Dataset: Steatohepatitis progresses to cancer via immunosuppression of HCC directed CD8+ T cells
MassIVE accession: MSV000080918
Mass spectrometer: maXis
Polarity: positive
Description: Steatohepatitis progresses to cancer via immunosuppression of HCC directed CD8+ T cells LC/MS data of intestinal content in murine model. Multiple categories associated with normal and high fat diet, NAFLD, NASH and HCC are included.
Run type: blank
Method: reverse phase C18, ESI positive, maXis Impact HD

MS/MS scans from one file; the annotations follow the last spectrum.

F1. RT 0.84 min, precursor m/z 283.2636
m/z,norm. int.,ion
95.085,31,C7H11+
97.100,28,C7H13+
99.115,34,
121.100,47,C9H13+
143.104,31,
149.133,25,C11H17+
163.150,26,
181.160,31,C12H21O+
247.241,48,C18H31+
265.251,100,C18H33O+
F2. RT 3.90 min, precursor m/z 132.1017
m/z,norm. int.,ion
86.075,6,
86.097,100,C5H12N+
100.992,6,
112.994,8,
113.965,8,
132.102,77,C6H14NO2+ (precursor)
F3. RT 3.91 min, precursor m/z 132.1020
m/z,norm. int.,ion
86.096,68,C5H12N+
88.018,6,
92.951,5,
108.915,11,
109.029,9,
132.102,100,C6H14NO2+ (precursor)
F4. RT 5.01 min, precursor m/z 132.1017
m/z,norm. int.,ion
86.096,100,C5H12N+
113.962,11,
132.103,64,C6H14NO2+ (precursor)
F5. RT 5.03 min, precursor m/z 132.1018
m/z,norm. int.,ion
86.098,43,C5H12N+
89.014,7,
113.967,5,
119.001,7,
127.000,7,
132.102,100,C6H14NO2+ (precursor)

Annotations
F1 (283.2636): Ion formula C18H35O2+; adduct and structure open. Likely class: Fatty Acyls. (p = 0.99)
F2 (132.1017): C6H14NO2+; most likely C6H13NO2 as [M+H]+. No structure assigned. Likely class: Carboxylic acids and derivatives. (p = 0.95).
Candidates for C6H13NO2 [M+H]+, with the chance of each: Isoleucine, CCC(C)C(N)C(=O)O (0.26) | Leucine, CC(C)CC(N)C(=O)O (0.05) | none of these (0.69)
F3 (132.1020): C6H14NO2+; most likely C6H13NO2 as [M+H]+. No structure assigned. Likely class: Carboxylic acids and derivatives. (p = 0.91).
Candidates for C6H13NO2 [M+H]+, with the chance of each: Isoleucine, CCC(C)C(N)C(=O)O (0.26) | Leucine, CC(C)CC(N)C(=O)O (0.05) | none of these (0.69)
F4 (132.1017): C6H14NO2+; most likely C6H13NO2 as [M+H]+. No structure assigned. Likely class: Carboxylic acids and derivatives. (p = 0.99).
Candidates for C6H13NO2 [M+H]+, with the chance of each: Leucine, CC(C)CC(N)C(=O)O (0.23) | Isoleucine, CCC(C)C(N)C(=O)O (0.10) | none of these (0.67)
F5 (132.1018): C6H14NO2+; most likely C6H13NO2 as [M+H]+. No structure assigned. Likely class: Carboxylic acids and derivatives.
Candidates for C6H13NO2 [M+H]+, with the chance of each: Isoleucine, CCC(C)C(N)C(=O)O (0.26) | Leucine, CC(C)CC(N)C(=O)O (0.05) | none of these (0.69)
